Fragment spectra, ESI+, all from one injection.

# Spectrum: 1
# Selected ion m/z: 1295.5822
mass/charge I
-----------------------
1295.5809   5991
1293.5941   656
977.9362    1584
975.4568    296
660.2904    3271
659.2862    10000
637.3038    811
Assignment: No confident match or formula. tR 943 s.

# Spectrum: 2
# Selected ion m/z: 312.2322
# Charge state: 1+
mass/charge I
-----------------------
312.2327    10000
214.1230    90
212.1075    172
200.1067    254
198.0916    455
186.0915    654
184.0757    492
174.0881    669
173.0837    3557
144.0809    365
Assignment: [M+H]+ of C21H29NO; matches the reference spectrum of CCCCCCCCC=CCc1[nH]c2ccccc2c(=O)c1C. Chain, branch and double-bond positions are not determined. tR 754 s.

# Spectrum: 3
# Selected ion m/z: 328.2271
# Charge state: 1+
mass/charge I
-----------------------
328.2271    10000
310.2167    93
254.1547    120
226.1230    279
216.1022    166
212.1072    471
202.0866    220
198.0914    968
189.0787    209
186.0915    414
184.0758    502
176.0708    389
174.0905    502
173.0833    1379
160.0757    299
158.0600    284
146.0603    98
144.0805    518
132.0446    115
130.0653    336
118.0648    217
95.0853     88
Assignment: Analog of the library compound (CCCCCCC=CCc1c(C)c(O)c2ccccc2[n+]1[O-]); mass difference +28.0313, +C2H4. Ion C21H30NO2+, neutral C21H29NO2. Treat the relationship as a lead only. tR 746 s.

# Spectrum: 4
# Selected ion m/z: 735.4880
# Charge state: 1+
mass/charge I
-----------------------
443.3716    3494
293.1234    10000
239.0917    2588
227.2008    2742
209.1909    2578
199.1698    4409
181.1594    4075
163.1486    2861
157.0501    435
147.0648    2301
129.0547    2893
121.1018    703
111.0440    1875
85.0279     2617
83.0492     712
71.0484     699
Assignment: Likely formula C38H70O13 ([M+H]+, ion C38H71O13+). Likely class: Fatty Acyls. tR 954 s.
Chance of each structure for C38H70O13 [M+H]+: CCCCCCCCCCCC(CC(=O)OC(CCCCCCCCC)CC(=O)O)OC1OC(C)C(O)C(O)C1OC1OC(C)C(O)C(O)C1O (in silico) 0.12; CCCCCCCCCCCC(CC(=O)O)OC(=O)CC(CCCCCCCCC)OC1OC(C)C(O)C(O)C1OC1OC(C)C(O)C(O)C1O (in silico) 0.06; something else 0.82

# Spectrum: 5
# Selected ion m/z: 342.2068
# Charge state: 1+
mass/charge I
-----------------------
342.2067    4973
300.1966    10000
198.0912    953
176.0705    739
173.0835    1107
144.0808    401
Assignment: The ion is C21H28NO3+. Likely class: Quinolines and derivatives. tR 744 s.

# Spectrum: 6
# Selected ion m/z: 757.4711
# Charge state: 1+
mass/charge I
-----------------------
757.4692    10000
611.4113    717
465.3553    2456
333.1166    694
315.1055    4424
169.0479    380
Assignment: Likely formula C38H70O13 ([M+Na]+, ion C38H70NaO13+). Another ion of the same compound would help confirm this. tR 955 s.

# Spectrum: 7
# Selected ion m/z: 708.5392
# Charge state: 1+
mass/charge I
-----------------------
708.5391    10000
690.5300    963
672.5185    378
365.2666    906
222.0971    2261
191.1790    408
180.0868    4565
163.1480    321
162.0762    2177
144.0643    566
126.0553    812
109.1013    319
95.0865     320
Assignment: Formula C41H73NO8, ion [M+H]+. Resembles Bacteriohopanetetrol carbapseudopentose ether (CC(CCC(O)C(O)C(O)COC1C(N)C(O)C(O)C1(O)CO)C1CCC2(C)C1CCC1(C)C2CCC2C3(C)CCCC(C)(C)C3CCC21C) but not peak for peak; possibly an isomer. tR 853 s.

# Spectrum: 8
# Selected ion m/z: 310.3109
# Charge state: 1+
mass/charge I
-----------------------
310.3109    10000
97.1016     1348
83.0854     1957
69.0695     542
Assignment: The ion is C20H40NO+. tR 977 s.

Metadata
Organism: Burkholderia thailandensis
Acquired on: impact II
Preparation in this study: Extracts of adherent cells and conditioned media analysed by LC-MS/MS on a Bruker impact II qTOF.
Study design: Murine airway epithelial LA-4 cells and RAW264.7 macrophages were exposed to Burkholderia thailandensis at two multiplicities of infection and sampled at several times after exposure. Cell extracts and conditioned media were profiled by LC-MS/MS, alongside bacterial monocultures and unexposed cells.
Run details: strain: E264; material: bacterial culture extract
Dataset: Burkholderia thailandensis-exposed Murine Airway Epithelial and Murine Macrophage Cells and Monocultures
